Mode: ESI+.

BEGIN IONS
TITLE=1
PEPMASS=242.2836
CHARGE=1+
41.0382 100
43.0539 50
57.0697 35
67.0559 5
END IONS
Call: Ion formula C16H36N+; adduct and structure open. Class: Organonitrogen compounds. (p = 1.00). It comes off at 5.2 min.
Peaks:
- 41.0382 = C3H5+
- 43.0539 = C3H7+ (C13H29N lost)
- 57.0697 = C4H9+ (C12H27N lost)

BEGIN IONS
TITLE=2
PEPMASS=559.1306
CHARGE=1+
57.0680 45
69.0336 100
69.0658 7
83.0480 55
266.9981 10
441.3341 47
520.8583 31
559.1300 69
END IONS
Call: Not annotated. It comes off at 5.2 min.

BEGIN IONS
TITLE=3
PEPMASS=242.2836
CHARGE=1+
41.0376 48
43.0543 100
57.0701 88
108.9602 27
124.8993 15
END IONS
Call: Ion formula C16H36N+; adduct and structure open. Class: Organonitrogen compounds. (p = 1.00). It comes off at 5.2 min.
Peaks:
- 41.0376 = C3H5+
- 43.0543 = C3H7+ (C13H29N lost)
- 57.0701 = C4H9+ (C12H27N lost)

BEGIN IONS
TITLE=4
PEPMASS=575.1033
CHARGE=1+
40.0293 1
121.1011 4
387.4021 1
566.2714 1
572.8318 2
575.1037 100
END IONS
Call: No annotation. It comes off at 5.3 min.

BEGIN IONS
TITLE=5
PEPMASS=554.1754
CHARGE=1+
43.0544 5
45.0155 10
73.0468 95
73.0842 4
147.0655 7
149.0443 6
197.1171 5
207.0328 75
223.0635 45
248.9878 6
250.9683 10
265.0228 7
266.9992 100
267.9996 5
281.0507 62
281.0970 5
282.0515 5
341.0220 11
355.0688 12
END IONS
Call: Unassigned. It comes off at 5.4 min.

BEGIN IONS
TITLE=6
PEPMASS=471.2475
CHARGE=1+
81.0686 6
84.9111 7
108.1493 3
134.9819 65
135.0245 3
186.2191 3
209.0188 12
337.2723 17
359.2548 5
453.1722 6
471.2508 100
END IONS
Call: Not annotated. It comes off at 5.4 min.

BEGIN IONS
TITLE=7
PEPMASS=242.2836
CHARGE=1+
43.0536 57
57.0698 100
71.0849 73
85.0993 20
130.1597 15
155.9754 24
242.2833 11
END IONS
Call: Ion formula C16H36N+; adduct and structure open. Class: Organonitrogen compounds. (p = 1.00). It comes off at 5.4 min.
Peaks:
- 43.0536 = C3H7+ (C13H29N lost)
- 57.0698 = C4H9+ (C12H27N lost)
- 71.0849 = C5H11+ (C11H25N lost)
- 130.1597 = C8H20N+ (C8H16 lost)
- 242.2833 = C16H36N+ precursor

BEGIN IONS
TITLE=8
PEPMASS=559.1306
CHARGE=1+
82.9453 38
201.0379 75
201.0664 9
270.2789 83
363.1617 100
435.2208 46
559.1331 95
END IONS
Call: No annotation. It comes off at 5.4 min.

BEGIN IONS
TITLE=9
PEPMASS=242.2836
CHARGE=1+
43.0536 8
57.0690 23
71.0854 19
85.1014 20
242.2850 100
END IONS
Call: Ion formula C16H36N+; adduct and structure open. Class: Organonitrogen compounds. (p = 1.00). It comes off at 5.4 min.
Peaks:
- 43.0536 = C3H7+ (C13H29N lost)
- 57.0690 = C4H9+ (C12H27N lost)
- 71.0854 = C5H11+ (C11H25N lost)
- 85.1014 = C6H13+ (C10H23N lost)
- 242.2850 = C16H36N+ precursor

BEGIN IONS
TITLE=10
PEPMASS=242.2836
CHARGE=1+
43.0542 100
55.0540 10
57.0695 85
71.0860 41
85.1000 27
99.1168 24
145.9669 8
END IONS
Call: Ion formula C16H36N+; adduct and structure open. Class: Organonitrogen compounds. (p = 1.00). It comes off at 5.4 min.
Peaks:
- 43.0542 = C3H7+ (C13H29N lost)
- 55.0540 = C4H7+ (C12H29N lost)
- 57.0695 = C4H9+ (C12H27N lost)
- 71.0860 = C5H11+ (C11H25N lost)
- 85.1000 = C6H13+ (C10H23N lost)
- 99.1168 = C7H15+ (C9H21N lost)

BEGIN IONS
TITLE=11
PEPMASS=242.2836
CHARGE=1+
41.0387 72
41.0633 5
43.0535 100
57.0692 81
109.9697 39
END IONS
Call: Ion formula C16H36N+; adduct and structure open. Class: Organonitrogen compounds. (p = 1.00). It comes off at 5.4 min.
Peaks:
- 41.0387 = C3H5+
- 43.0535 = C3H7+ (C13H29N lost)
- 57.0692 = C4H9+ (C12H27N lost)

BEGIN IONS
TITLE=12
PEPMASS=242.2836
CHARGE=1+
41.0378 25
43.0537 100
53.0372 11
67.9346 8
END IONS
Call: Ion formula C16H36N+; adduct and structure open. Class: Organonitrogen compounds. (p = 0.99). It comes off at 5.5 min.
Peaks:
- 41.0378 = C3H5+
- 43.0537 = C3H7+ (C13H29N lost)

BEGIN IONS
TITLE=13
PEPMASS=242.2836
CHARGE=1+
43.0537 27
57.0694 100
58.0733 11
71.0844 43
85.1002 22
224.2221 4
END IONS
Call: Ion formula C16H36N+; adduct and structure open. Class: Organonitrogen compounds. (p = 1.00). It comes off at 5.5 min.
Peaks:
- 43.0537 = C3H7+ (C13H29N lost)
- 57.0694 = C4H9+ (C12H27N lost)
- 71.0844 = C5H11+ (C11H25N lost)
- 85.1002 = C6H13+ (C10H23N lost)

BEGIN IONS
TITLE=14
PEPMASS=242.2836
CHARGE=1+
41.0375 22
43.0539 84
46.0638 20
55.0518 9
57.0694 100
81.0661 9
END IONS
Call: Ion formula C16H36N+; adduct and structure open. Class: Organonitrogen compounds. (p = 1.00). It comes off at 5.5 min.
Peaks:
- 41.0375 = C3H5+
- 43.0539 = C3H7+ (C13H29N lost)
- 46.0638 = C2H8N+ (C14H28 lost)
- 57.0694 = C4H9+ (C12H27N lost)

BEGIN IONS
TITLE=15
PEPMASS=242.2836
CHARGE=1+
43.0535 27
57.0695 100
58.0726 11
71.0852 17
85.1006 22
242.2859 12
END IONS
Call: Ion formula C16H36N+; adduct and structure open. Class: Organonitrogen compounds. (p = 1.00). It comes off at 5.6 min.
Peaks:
- 43.0535 = C3H7+ (C13H29N lost)
- 57.0695 = C4H9+ (C12H27N lost)
- 71.0852 = C5H11+ (C11H25N lost)
- 85.1006 = C6H13+ (C10H23N lost)
- 242.2859 = C16H36N+ precursor

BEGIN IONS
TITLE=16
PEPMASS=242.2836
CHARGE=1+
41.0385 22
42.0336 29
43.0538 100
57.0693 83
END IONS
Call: Ion formula C16H36N+; adduct and structure open. Class: Organonitrogen compounds. (p = 1.00). It comes off at 5.6 min.
Peaks:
- 41.0385 = C3H5+
- 43.0538 = C3H7+ (C13H29N lost)
- 57.0693 = C4H9+ (C12H27N lost)

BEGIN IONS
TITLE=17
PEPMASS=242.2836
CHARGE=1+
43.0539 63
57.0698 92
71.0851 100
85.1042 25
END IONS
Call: Ion formula C16H36N+; adduct and structure open. Class: Organonitrogen compounds. (p = 1.00). It comes off at 5.6 min.
Peaks:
- 43.0539 = C3H7+ (C13H29N lost)
- 57.0698 = C4H9+ (C12H27N lost)
- 71.0851 = C5H11+ (C11H25N lost)

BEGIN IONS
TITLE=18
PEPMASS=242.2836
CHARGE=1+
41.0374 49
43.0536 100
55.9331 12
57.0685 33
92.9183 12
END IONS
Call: Ion formula C16H36N+; adduct and structure open. Class: Organonitrogen compounds. (p = 1.00). It comes off at 5.6 min.
Peaks:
- 41.0374 = C3H5+
- 43.0536 = C3H7+ (C13H29N lost)
- 57.0685 = C4H9+ (C12H27N lost)

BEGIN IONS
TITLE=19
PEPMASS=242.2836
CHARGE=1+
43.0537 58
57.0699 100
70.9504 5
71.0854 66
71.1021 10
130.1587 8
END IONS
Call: Ion formula C16H36N+; adduct and structure open. Class: Organonitrogen compounds. (p = 1.00). It comes off at 5.6 min.
Peaks:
- 43.0537 = C3H7+ (C13H29N lost)
- 57.0699 = C4H9+ (C12H27N lost)
- 71.0854 = C5H11+ (C11H25N lost)
- 130.1587 = C8H20N+ (C8H16 lost)

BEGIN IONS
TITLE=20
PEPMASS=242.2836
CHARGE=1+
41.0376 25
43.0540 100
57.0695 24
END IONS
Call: Ion formula C16H36N+; adduct and structure open. Class: Organonitrogen compounds. (p = 1.00). It comes off at 5.6 min.
Peaks:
- 41.0376 = C3H5+
- 43.0540 = C3H7+ (C13H29N lost)
- 57.0695 = C4H9+ (C12H27N lost)

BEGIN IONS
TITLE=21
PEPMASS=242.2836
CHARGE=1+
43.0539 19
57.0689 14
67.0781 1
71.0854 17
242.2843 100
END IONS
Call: Ion formula C16H36N+; adduct and structure open. Class: Organonitrogen compounds. (p = 1.00). It comes off at 5.7 min.
Peaks:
- 43.0539 = C3H7+ (C13H29N lost)
- 57.0689 = C4H9+ (C12H27N lost)
- 71.0854 = C5H11+ (C11H25N lost)
- 242.2843 = C16H36N+ precursor

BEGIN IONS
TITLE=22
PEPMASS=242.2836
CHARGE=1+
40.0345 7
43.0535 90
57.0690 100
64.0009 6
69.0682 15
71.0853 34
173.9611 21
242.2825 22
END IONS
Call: Ion formula C16H36N+; adduct and structure open. Class: Organonitrogen compounds. (p = 1.00). It comes off at 5.7 min.
Peaks:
- 43.0535 = C3H7+ (C13H29N lost)
- 57.0690 = C4H9+ (C12H27N lost)
- 71.0853 = C5H11+ (C11H25N lost)
- 242.2825 = C16H36N+ precursor

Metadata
Species: Thapsia garganica
Preparation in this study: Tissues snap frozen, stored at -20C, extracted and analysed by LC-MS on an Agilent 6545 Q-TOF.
Title: Thapsia Chemical Defense
Tags: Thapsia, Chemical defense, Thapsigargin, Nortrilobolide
